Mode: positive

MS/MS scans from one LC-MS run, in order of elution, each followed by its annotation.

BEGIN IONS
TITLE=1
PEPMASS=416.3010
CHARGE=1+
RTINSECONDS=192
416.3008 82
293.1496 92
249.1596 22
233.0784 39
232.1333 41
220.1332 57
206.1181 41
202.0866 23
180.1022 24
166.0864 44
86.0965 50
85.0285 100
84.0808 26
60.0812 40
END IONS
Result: CAR 15:1;O2, C22H41NO6, [M+H]+; acylcarnitine by its class-specific fragments.
Peak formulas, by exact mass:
60.0812 C3H10N+
84.0808 C5H10N+
85.0285 C4H5O2+
86.0965 C5H12N+
166.0864 C9H12NO2+
180.1022 C10H14NO2+
202.0866 C12H12NO2+
206.1181 C12H16NO2+
220.1332 C13H18NO2+
416.3008 C22H42NO6+ precursor

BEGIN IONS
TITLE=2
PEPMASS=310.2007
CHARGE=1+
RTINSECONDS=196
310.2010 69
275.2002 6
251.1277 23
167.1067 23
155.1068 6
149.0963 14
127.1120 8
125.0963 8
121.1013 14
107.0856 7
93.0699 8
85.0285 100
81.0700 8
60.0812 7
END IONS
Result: Level 3: CAR 10:3 | C17H27NO4 | [M+H]+. The chain is known only by its carbons and double bonds.
Peak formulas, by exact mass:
60.0812 C3H10N+
81.0700 C6H9+
85.0285 C4H5O2+
93.0699 C7H9+
107.0856 C8H11+
121.1013 C9H13+
125.0963 C8H13O+
127.1120 C8H15O+
149.0963 C10H13O+
155.1068 C9H15O2+
167.1067 C10H15O2+
251.1277 C14H19O4+ (C3H9N lost)
310.2010 C17H28NO4+ precursor

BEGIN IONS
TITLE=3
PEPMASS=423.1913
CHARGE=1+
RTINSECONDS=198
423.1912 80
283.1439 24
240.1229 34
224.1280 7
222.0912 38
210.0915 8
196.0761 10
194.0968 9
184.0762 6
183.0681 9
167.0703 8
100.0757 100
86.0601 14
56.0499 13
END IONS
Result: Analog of Carvedilol (COc1ccccc1OCCNCC(O)COc1cccc2[nH]c3ccccc3c12); mass difference +15.9949, +O. (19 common, 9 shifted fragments) Likely C24H26N2O5, observed as [M+H]+. Probably an extra oxygen (hydroxylated or oxidized form); the site is not known. The scaffold is a hypothesis.
Peak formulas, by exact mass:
56.0499 C3H6N+
86.0601 C4H8NO+
100.0757 C5H10NO+
167.0703 C9H11O3+
184.0762 C12H10NO+
194.0968 C14H12N+
196.0761 C13H10NO+
210.0915 C14H12NO+
222.0912 C15H12NO+
224.1280 C12H18NO3+
240.1229 C12H18NO4+
283.1439 C17H19N2O2+
423.1912 C24H27N2O5+ precursor

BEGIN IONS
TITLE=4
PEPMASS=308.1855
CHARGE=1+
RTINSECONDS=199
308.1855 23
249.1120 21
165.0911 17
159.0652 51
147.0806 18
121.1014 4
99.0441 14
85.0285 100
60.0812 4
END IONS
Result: Ion formula C17H26NO4+; adduct and structure open.
Peak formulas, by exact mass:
60.0812 C3H10N+
85.0285 C4H5O2+
99.0441 C5H7O2+
121.1014 C9H13+
147.0806 C10H11O+
159.0652 C7H11O4+
165.0911 C10H13O2+
249.1120 C14H17O4+ (C3H9N lost)
308.1855 C17H26NO4+ precursor

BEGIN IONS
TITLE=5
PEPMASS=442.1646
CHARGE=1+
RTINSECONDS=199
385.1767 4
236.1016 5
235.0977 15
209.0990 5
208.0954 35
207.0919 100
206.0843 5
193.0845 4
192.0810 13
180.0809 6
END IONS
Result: No annotation.

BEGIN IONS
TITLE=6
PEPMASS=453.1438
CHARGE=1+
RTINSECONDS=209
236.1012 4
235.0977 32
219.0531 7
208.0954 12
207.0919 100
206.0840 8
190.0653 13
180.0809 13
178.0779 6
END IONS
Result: Ion formula C22H22ClN6O3+; adduct and structure open.
Peak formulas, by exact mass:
180.0809 C13H10N+
190.0653 C14H8N+
207.0919 C14H11N2+
219.0531 C8H12ClN2O3+
235.0977 C14H11N4+

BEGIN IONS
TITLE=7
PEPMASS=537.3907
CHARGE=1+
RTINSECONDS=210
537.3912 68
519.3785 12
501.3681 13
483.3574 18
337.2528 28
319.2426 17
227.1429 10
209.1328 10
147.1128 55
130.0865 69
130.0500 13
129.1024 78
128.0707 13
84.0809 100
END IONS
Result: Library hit: Lys-CA; C30H52N2O6; [M+H]+; CC(CCC(=O)NC(CCCCN)C(=O)O)C1CCC2C3C(O)CC4CC(O)CCC4(C)C3CC(O)C12C.
Peak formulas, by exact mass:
84.0809 C5H10N+
128.0707 C6H10NO2+
129.1024 C6H13N2O+
130.0865 C6H12NO2+ (*C(CCCCN)C(=O)O)
147.1128 C6H15N2O2+ (*NC(CCCCN)C(=O)O)
209.1328 C16H17+
227.1429 C16H19O+
483.3574 C30H47N2O3+ (3 H2O lost)
501.3681 C30H49N2O4+ (2 H2O lost)
519.3785 C30H51N2O5+ (H2O lost)
537.3912 C30H53N2O6+ precursor

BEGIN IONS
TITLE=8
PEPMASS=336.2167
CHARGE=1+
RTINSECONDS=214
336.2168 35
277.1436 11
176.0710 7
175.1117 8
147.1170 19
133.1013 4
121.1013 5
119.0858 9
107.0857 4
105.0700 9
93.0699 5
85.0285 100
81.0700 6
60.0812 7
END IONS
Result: Ion formula C19H30NO4+; adduct and structure open. Class: Fatty Acyls.
Peak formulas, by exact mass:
60.0812 C3H10N+
81.0700 C6H9+
85.0285 C4H5O2+
93.0699 C7H9+
105.0700 C8H9+
107.0857 C8H11+
119.0858 C9H11+
121.1013 C9H13+
133.1013 C10H13+
147.1170 C11H15+
175.1117 C12H15O+
176.0710 C10H10NO2+
277.1436 C16H21O4+ (C3H9N lost)
336.2168 C19H30NO4+ precursor

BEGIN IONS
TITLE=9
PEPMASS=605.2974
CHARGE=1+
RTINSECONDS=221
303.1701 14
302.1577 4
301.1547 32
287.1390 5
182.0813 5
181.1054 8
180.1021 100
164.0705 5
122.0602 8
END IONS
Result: Ion C33H41N4O7+, likely [M+H]+ of C33H40N4O7; structure open. Class: Tetrapyrroles and derivatives.
Peak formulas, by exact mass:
122.0602 C7H8NO+
164.0705 C9H10NO2+
180.1021 C10H14NO2+
182.0813 C9H12NO3+
287.1390 C16H19N2O3+
301.1547 C17H21N2O3+
303.1701 C17H23N2O3+

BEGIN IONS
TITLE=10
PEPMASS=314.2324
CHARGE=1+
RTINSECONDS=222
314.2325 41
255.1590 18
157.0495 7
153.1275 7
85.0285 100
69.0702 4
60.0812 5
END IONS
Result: acylcarnitine; CAR 10:1; C17H31NO4; [M+H]+.
Peak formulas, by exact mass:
60.0812 C3H10N+
69.0702 C5H9+
85.0285 C4H5O2+
153.1275 C10H17O+
157.0495 C7H9O4+
255.1590 C14H23O4+ (C3H9N lost)
314.2325 C17H32NO4+ precursor

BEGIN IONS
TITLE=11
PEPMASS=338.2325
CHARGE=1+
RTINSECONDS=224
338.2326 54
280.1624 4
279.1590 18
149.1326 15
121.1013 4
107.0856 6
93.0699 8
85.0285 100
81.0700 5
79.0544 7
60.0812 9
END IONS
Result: [M+H]+ of CAR 12:3, C19H31NO4 (rule-based lipid annotation).
Peak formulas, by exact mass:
60.0812 C3H10N+
79.0544 C6H7+
81.0700 C6H9+
85.0285 C4H5O2+
93.0699 C7H9+
107.0856 C8H11+
121.1013 C9H13+
149.1326 C11H17+
279.1590 C16H23O4+ (C3H9N lost)
338.2326 C19H32NO4+ precursor

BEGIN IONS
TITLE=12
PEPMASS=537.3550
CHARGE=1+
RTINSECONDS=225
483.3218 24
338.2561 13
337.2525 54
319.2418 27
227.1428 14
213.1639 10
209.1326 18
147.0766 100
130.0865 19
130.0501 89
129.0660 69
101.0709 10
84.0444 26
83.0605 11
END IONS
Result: Tentative: Gln-CA (C29H48N2O7, [M+H]+), CC(CCC(=O)NC(CCC(N)=O)C(=O)O)C1CCC2C3C(O)CC4CC(O)CCC4(C)C3CC(O)C12C, or a close isomer. Could also be Gln-aMCA (CC(CCC(=O)NC(CCC(N)=O)C(=O)O)C1CCC2C3C(O)C(O)C4CC(O)CCC4(C)C3CCC12C).
Peak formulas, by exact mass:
83.0605 C4H7N2+
84.0444 C4H6NO+
101.0709 C4H9N2O+
129.0660 C5H9N2O2+
130.0501 C5H8NO3+
147.0766 C5H11N2O3+
209.1326 C16H17+
213.1639 C16H21+
227.1428 C16H19O+
483.3218 C29H43N2O4+ (3 H2O lost)

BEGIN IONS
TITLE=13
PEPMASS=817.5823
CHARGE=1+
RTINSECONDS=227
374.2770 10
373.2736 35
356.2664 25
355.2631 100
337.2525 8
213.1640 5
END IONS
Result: Ion formula C48H81O10+; adduct and structure open. Class: Steroids and steroid derivatives.
Peak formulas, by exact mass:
213.1640 C16H21+
337.2525 C24H33O+
355.2631 C24H35O2+
373.2736 C24H37O3+
Possible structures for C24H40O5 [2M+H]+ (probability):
cholic acid, CC(CCC(=O)O)C1CCC2C3C(O)CC4CC(O)CCC4(C)C3CC(O)C12C (0.30)
not listed (0.70)

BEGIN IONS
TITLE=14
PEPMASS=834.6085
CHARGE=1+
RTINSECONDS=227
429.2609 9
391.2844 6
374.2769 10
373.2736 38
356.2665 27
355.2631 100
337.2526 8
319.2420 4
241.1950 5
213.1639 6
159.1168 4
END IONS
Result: Ion formula C48H84NO10+; adduct and structure open.
Peak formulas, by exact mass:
159.1168 C12H15+
213.1639 C16H21+
241.1950 C18H25+
319.2420 C24H31+
337.2526 C24H33O+
355.2631 C24H35O2+
373.2736 C24H37O3+
391.2844 C24H39O4+

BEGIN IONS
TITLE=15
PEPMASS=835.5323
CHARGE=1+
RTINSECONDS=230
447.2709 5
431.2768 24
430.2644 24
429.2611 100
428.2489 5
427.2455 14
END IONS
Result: Ion formula C48H76NaO10+; adduct and structure open. Class: Steroids and steroid derivatives.
Peak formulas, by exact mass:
427.2455 C24H36NaO5+
429.2611 C24H38NaO5+
431.2768 C24H40NaO5+
447.2709 C24H40NaO6+

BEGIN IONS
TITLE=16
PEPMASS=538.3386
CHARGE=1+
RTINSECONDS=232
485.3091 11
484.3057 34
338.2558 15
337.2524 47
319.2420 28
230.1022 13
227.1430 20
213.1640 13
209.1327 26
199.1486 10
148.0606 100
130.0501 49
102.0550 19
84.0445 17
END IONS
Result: [M+H]+, C29H47NO8, CC(CCC(=O)NC(CCC(=O)O)C(=O)O)C1CCC2C3C(O)CC4CC(O)CCC4(C)C3CC(O)C12C, Glu-CA [level 2].
Peak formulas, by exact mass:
84.0445 C4H6NO+
102.0550 C4H8NO2+
130.0501 C5H8NO3+
148.0606 C5H10NO4+ (*NC(CCC(=O)O)C(=O)O)
199.1486 C15H19+
209.1327 C16H17+
213.1640 C16H21+
227.1430 C16H19O+
230.1022 C10H16NO5+ (*C(C)CCC(=O)NC(CCC(=O)O)C(=O)O)
484.3057 C29H42NO5+ (3 H2O lost)

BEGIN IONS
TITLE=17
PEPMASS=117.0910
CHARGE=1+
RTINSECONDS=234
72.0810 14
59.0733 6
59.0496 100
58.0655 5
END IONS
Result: Ion formula C6H13O2+; adduct and structure open.
Peak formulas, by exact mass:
59.0496 C3H7O+ (C3H6O lost)

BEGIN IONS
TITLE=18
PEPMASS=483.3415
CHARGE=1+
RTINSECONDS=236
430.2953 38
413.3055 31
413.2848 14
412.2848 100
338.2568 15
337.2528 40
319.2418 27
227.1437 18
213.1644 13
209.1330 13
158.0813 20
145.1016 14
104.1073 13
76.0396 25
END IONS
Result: C26H43NO6, [M+NH4]+: glycocholic acid or an isomer (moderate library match). CC(CCC(=O)NCC(=O)O)C1CCC2C3C(O)CC4CC(O)CCC4(C)C3CC(O)C12C. Compound class: Lipids and lipid-like molecules / Steroids and steroid derivatives.
Peak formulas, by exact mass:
76.0396 C2H6NO2+
145.1016 C11H13+
158.0813 C7H12NO3+
209.1330 C16H17+
213.1644 C16H21+
227.1437 C16H19O+
319.2418 C24H31+
337.2528 C24H33O+
412.2848 C26H38NO3+ (H9NO3 lost)
430.2953 C26H40NO4+ (2 H2O + NH3 lost)

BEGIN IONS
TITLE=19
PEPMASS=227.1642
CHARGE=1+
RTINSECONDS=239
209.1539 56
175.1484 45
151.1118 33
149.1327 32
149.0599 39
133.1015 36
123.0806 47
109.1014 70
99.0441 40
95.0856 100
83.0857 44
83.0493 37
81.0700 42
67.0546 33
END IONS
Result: Level 3: related to the [M+H]+ ion of Walleminone, C=C1CC(O)C(O)C(C)C(=O)CC2C1CC2(C)C, with -C2H2 (-26.0157 Da). (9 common, 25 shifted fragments) Formula C13H22O3, [M+H]+. The formula is firmer than the structure.
Peak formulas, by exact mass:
67.0546 C5H7+
81.0700 C6H9+
83.0493 C5H7O+
83.0857 C6H11+
95.0856 C7H11+
99.0441 C5H7O2+
109.1014 C8H13+
123.0806 C8H11O+
133.1015 C10H13+ (C3H10O3 lost)
149.1327 C11H17+ (C2H6O3 lost)
151.1118 C10H15O+ (C3H8O2 lost)
209.1539 C13H21O2+ (H2O lost)

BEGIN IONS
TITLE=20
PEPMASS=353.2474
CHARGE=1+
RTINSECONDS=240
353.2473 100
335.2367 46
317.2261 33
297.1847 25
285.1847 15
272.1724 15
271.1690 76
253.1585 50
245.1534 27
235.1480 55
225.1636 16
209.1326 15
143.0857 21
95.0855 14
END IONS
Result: Ion formula C24H33O2+; adduct and structure open. Class: Steroids and steroid derivatives. May be an in-source fragment.
Peak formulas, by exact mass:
95.0855 C7H11+
143.0857 C11H11+
209.1326 C16H17+
225.1636 C17H21+
235.1480 C18H19+
245.1534 C16H21O2+
253.1585 C18H21O+
271.1690 C18H23O2+ (C6H10 lost)
285.1847 C19H25O2+ (C5H8 lost)
297.1847 C20H25O2+ (C4H8 lost)
317.2261 C24H29+ (2 H2O lost)
335.2367 C24H31O+ (H2O lost)
353.2473 C24H33O2+ precursor

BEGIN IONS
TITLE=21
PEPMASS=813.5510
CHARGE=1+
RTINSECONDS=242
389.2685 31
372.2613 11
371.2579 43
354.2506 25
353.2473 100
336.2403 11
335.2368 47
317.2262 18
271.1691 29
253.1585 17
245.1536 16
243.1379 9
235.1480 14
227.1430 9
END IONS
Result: Ion formula C48H77O10+; adduct and structure open. Class: Steroids and steroid derivatives.
Peak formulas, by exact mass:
227.1430 C16H19O+
235.1480 C18H19+
243.1379 C16H19O2+
245.1536 C16H21O2+
253.1585 C18H21O+
271.1691 C18H23O2+
317.2262 C24H29+
335.2368 C24H31O+
353.2473 C24H33O2+
371.2579 C24H35O3+
389.2685 C24H37O4+

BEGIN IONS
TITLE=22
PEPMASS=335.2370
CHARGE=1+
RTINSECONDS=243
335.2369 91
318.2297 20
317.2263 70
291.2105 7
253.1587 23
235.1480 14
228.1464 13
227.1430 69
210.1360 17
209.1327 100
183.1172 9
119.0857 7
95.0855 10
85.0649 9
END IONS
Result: Tentative composition C24H31O+. May be an in-source fragment.
Peak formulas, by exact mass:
85.0649 C5H9O+
95.0855 C7H11+
119.0857 C9H11+
183.1172 C14H15+
209.1327 C16H17+
227.1430 C16H19O+
235.1480 C18H19+
253.1587 C18H21O+ (C6H10 lost)
291.2105 C22H27+ (C2H4O lost)
317.2263 C24H29+ (H2O lost)
335.2369 C24H31O+ precursor

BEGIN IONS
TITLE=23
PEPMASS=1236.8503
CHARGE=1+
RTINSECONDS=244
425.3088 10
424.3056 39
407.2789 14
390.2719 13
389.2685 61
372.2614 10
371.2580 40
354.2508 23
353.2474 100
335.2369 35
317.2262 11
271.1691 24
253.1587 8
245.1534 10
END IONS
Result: Not annotated.

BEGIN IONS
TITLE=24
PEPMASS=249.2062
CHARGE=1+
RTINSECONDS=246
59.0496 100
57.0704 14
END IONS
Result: Ion C13H29O4+, likely [M+H]+ of C13H28O4; structure open. Class: Organooxygen compounds.
Peak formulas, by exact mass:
57.0704 C4H9+
59.0496 C3H7O+
Possible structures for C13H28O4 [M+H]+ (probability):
Tri(propylene glycol) butyl ether, CCCCOCC(C)OCC(C)OCC(C)O (0.11)
2-[2-(2-butoxypropoxy)propoxy]propan-1-ol, CCCCOC(C)COC(C)COC(C)CO (0.04)
3-[3-(3-butoxypropoxy)propoxy]propan-1-ol, CCCCOCCCOCCCOCCCO (0.03)
not listed (0.82)

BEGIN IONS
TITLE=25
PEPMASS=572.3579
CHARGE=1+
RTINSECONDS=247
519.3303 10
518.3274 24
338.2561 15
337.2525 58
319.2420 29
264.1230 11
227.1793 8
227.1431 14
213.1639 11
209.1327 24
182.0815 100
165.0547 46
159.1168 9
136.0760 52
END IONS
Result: C33H49NO7, seen as [M+H]+. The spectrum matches Tyr-CA, CC(CCC(=O)NC(Cc1ccc(O)cc1)C(=O)O)C1CCC2C3C(O)CC4CC(O)CCC4(C)C3CC(O)C12C (MSI level 2). Regioisomers cannot be ruled out by MS2.
Peak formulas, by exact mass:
136.0760 C8H10NO+ tyrosine immonium
159.1168 C12H15+
165.0547 C9H9O3+ (*C(Cc1ccc(O)cc1)C(=O)O)
182.0815 C9H12NO3+ (*NC(Cc1ccc(O)cc1)C(=O)O)
209.1327 C16H17+
213.1639 C16H21+
227.1431 C16H19O+
227.1793 C17H23+
264.1230 C14H18NO4+ (*C(C)CCC(=O)NC(Cc1ccc(O)cc1)C(=O)O)
319.2420 C24H31+
337.2525 C24H33O+
518.3274 C33H44NO4+ (3 H2O lost)

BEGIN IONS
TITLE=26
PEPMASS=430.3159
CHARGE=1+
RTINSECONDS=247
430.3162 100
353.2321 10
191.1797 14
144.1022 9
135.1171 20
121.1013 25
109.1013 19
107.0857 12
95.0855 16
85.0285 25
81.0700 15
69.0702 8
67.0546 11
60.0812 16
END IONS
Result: Level 3: CAR 16:1;O2 | C23H43NO6 | [M+H]+. The places of the oxygens and of any double bond are not determined.
Peak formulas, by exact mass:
60.0812 C3H10N+
67.0546 C5H7+
69.0702 C5H9+
81.0700 C6H9+
85.0285 C4H5O2+
95.0855 C7H11+
107.0857 C8H11+
109.1013 C8H13+
121.1013 C9H13+
135.1171 C10H15+
144.1022 C7H14NO2+
191.1797 C14H23+
353.2321 C20H33O5+ (C3H11NO lost)
430.3162 C23H44NO6+ precursor

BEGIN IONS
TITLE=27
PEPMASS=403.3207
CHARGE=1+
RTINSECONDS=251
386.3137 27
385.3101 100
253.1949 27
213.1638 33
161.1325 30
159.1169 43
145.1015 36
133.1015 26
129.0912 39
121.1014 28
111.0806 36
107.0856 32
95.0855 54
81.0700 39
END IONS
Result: Ion formula C26H43O3+; adduct and structure open. Class: Steroids and steroid derivatives.
Peak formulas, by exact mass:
81.0700 C6H9+
95.0855 C7H11+
107.0856 C8H11+
111.0806 C7H11O+
121.1014 C9H13+
129.0912 C7H13O2+
133.1015 C10H13+
145.1015 C11H13+
159.1169 C12H15+
161.1325 C12H17+
213.1638 C16H21+
385.3101 C26H41O2+ (H2O lost)

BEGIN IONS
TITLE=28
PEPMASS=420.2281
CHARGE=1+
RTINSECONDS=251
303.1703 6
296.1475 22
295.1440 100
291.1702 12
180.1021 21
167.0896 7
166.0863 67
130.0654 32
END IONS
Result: Tentative composition C25H30N3O3+.
Peak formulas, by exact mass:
130.0654 C9H8N+
166.0863 C9H12NO2+
180.1021 C10H14NO2+
291.1702 C16H23N2O3+
295.1440 C18H19N2O2+
303.1703 C17H23N2O3+

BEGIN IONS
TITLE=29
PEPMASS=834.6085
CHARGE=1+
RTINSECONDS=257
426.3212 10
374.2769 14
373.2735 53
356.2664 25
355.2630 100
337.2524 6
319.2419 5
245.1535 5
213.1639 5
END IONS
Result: Ion formula C48H84NO10+; adduct and structure open.
Peak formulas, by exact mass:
213.1639 C16H21+
245.1535 C16H21O2+
319.2419 C24H31+
337.2524 C24H33O+
355.2630 C24H35O2+
373.2735 C24H37O3+
426.3212 C24H44NO5+

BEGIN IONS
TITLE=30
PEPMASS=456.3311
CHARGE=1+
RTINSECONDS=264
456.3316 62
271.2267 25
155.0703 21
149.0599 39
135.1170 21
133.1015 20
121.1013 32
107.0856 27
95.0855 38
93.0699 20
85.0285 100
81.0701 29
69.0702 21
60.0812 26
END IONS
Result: CAR 18:2;O2, C25H45NO6, [M+H]+; acylcarnitine by its class-specific fragments. The places of the oxygens and of any double bond are not determined.
Peak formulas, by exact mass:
60.0812 C3H10N+
69.0702 C5H9+
81.0701 C6H9+
85.0285 C4H5O2+
93.0699 C7H9+
95.0855 C7H11+
107.0856 C8H11+
121.1013 C9H13+
133.1015 C10H13+
135.1170 C10H15+
149.0599 C9H9O2+
155.0703 C8H11O3+
271.2267 C16H31O3+
456.3316 C25H46NO6+ precursor

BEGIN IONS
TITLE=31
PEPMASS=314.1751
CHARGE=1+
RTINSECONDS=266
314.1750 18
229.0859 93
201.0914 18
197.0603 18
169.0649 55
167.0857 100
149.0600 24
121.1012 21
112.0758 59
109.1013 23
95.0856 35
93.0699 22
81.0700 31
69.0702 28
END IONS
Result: Ion formula C19H24NO3+; adduct and structure open.
Peak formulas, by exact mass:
69.0702 C5H9+
81.0700 C6H9+
93.0699 C7H9+
95.0856 C7H11+
109.1013 C8H13+
112.0758 C6H10NO+
121.1012 C9H13+
149.0600 C9H9O2+
167.0857 C13H11+
169.0649 C12H9O+
197.0603 C13H9O2+
201.0914 C13H13O2+
229.0859 C14H13O3+ (C5H11N lost)
314.1750 C19H24NO3+ precursor

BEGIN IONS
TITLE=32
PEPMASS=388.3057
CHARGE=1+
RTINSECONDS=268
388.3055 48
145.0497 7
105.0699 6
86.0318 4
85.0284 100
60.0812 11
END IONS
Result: [M+H]+ of CAR 14:0;O, C21H41NO5 (rule-based lipid annotation). Only the carbons, unsaturation and extra oxygens of the chain are known.
Peak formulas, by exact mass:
60.0812 C3H10N+
85.0284 C4H5O2+
105.0699 C8H9+
145.0497 C6H9O4+
388.3055 C21H42NO5+ precursor

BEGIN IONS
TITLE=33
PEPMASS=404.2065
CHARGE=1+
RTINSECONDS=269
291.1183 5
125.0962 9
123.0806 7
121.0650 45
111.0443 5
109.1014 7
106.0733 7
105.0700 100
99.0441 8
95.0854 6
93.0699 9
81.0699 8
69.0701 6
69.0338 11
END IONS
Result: Ion C22H30NO6+, likely [M+NH4]+ of C22H26O6; structure open.
Peak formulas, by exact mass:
69.0338 C4H5O+
69.0701 C5H9+
81.0699 C6H9+
93.0699 C7H9+
95.0854 C7H11+
99.0441 C5H7O2+
105.0700 C8H9+
109.1014 C8H13+
111.0443 C6H7O2+
121.0650 C8H9O+
123.0806 C8H11O+
125.0962 C8H13O+
Possible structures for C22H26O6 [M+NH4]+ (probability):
Cc1ccc(C2OC3COC(c4ccc(C)cc4)OC3C(C(O)CO)O2)cc1 (0.19)
Cc1ccc(C2OCC(C(O)C(O)C3COC(c4ccc(C)cc4)O3)O2)cc1 (0.10)
Cc1ccc(C2OCC(C3OC(c4ccc(C)cc4)OC3C(O)CO)O2)cc1 (0.06)
Cc1cccc(C2OC3COC(c4cccc(C)c4)OC3C(C(O)CO)O2)c1 (0.05)
Cc1ccccc1C1OC2COC(c3ccccc3C)OC2C(C(O)CO)O1 (0.04)
not listed (0.56)
